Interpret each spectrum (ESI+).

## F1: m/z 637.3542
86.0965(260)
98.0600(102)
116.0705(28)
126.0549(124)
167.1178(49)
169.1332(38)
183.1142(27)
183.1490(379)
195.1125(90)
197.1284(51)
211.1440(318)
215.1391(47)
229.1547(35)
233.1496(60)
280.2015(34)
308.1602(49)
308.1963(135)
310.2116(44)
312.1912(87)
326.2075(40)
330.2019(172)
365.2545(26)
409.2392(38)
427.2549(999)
Fragments: 427.2549 C20H35N4O6+, 330.2019 C15H28N3O5+, 308.1963 C16H26N3O3+, 211.1440 C11H19N2O2+, 183.1490 C10H19N2O+, 86.0965 C5H12N+. C30H49N6O9+; most likely C30H48N6O9 as [M+H]+. No structure assigned. It comes off at 2.9 min.
Possible structures for C30H48N6O9 [M+H]+ (probability): CCC(C)C(NC(=O)C1CCCN1C(=O)C1CCCN1C(=O)C(NC(=O)C1CCC(=O)N1)C(C)C)C(=O)NC(C(=O)O)C(C)O (in silico): 0.07; CC(C)CC(NC(=O)C1CCCN1C(=O)C1CCCN1C(=O)C(NC(=O)C1CCC(=O)N1)C(C)C)C(=O)NC(C(=O)O)C(C)O (in silico): 0.07; something else: 0.86

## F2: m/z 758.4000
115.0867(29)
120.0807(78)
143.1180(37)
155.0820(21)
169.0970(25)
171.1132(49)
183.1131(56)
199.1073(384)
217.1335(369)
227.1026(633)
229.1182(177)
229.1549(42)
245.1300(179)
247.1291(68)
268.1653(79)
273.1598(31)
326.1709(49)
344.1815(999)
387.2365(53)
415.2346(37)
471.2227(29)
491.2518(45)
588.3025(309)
Unknown. It comes off at 2.8 min.

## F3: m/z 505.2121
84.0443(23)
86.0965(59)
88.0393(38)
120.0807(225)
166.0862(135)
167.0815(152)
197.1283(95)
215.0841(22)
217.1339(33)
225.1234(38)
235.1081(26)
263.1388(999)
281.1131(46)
Fragments: 263.1388 C14H19N2O3+, 197.1283 C10H17N2O2+, 167.0815 C8H11N2O2+, 166.0862 C9H12NO2+, 120.0807 C8H10N+, 86.0965 C5H12N+. C24H33N4O6S+; most likely C24H32N4O6S as [M+H]+. No structure assigned. It comes off at 3.0 min.
Possible structures for C24H32N4O6S [M+H]+ (probability): CSCCC(NC(=O)C1CCC(=O)N1)C(=O)N1CCCC1C(=O)NC(Cc1ccccc1)C(=O)O (in silico): 0.20; something else: 0.80

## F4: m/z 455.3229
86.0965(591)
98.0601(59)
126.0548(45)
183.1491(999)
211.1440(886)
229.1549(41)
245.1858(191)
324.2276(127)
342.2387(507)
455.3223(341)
Fragments: 342.2387 C17H32N3O4+, 324.2276 C17H30N3O3+, 245.1858 C12H25N2O3+, 211.1440 C11H19N2O2+, 183.1491 C10H19N2O+, 86.0965 C5H12N+. Level 3: related to the [M+H]+ ion of diprotin A, CCC(C)C(N)C(=O)N1CCCC1C(=O)NC(C(=O)O)C(C)CC, with +C6H11NO (+113.0841 Da). 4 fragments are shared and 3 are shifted. Ion C23H43N4O5+, neutral C23H42N4O5. Reads as a leucine or isoleucine residue added. The formula is firmer than the structure. It comes off at 2.9 min.

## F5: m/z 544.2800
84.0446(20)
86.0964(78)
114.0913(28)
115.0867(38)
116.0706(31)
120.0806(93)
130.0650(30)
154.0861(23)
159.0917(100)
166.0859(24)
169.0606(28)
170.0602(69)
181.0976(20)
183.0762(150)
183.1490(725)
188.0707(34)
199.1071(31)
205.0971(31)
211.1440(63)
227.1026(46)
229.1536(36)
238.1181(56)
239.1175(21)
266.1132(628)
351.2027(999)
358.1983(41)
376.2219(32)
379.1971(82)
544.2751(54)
C27H38N5O7+; most likely C27H37N5O7 as [M+H]+. No structure assigned. It comes off at 2.9 min.
Possible structures for C27H37N5O7 [M+H]+ (probability): CCC(C)C(NC(=O)C1CCCN1C(=O)CNC(=O)C1CCC(=O)N1)C(=O)NC(Cc1ccccc1)C(=O)O (in silico): 0.21; something else: 0.79

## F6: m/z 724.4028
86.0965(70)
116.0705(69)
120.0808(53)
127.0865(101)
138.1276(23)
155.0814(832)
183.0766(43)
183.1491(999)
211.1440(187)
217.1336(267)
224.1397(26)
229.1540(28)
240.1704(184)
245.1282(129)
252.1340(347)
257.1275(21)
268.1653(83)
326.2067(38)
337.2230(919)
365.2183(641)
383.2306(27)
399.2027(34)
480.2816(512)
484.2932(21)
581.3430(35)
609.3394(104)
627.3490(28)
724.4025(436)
C37H54N7O8+; most likely C37H53N7O8 as [M+H]+. No structure assigned. Class: Polypeptides. It comes off at 2.9 min.
Possible structures for C37H53N7O8 [M+H]+ (probability): CCC(C)C(NC(=O)C1CCCN1C(=O)CNC(=O)C1CCCN1C(=O)C(Cc1ccccc1)NC(=O)C1CCCN1)C(=O)N1CCCC1C(=O)O (in silico): 0.15; CC(C)CC(NC(=O)C1CCCN1C(=O)CNC(=O)C1CCCN1C(=O)C(Cc1ccccc1)NC(=O)C1CCCN1)C(=O)N1CCCC1C(=O)O (in silico): 0.03; something else: 0.82

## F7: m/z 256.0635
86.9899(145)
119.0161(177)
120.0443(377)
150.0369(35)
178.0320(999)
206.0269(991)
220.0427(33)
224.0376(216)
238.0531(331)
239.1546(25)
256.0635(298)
Assigned ions: 206.0269 C10H8NO2S+, 178.0320 C9H8NOS+, 120.0443 C7H6NO+. C11H14NO4S+; most likely C11H13NO4S as [M+H]+. No structure assigned. It comes off at 2.9 min.

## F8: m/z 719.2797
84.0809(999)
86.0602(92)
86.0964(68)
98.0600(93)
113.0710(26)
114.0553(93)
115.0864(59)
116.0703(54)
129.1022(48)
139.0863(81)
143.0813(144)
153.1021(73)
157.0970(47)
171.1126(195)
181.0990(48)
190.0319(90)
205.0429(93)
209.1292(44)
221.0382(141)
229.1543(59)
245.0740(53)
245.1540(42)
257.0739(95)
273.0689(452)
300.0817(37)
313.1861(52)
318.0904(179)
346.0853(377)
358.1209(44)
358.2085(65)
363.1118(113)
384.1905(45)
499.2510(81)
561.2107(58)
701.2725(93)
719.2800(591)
Main product ions: 701.2725 C30H45N4O13S+, 205.0429 C10H9N2OS+, 171.1126 C8H15N2O2+, 143.0813 C6H11N2O2+, 114.0553 C5H8NO2+, 84.0809 C5H10N+. Formula C30H46N4O14S ([M+H]+), rings plus double bonds: 10. No structure assigned. It comes off at 2.9 min.

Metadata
Source: Pseudomonas
Mass spectrometer: Q Exactive
Study design: Bioactivity-guided fractionation of a crude Pseudomonas extract. The extract was separated by solid-phase extraction steps and numbered fractions, which were analysed by LC-MS/MS.
Dataset: Fractions Pseudomonas
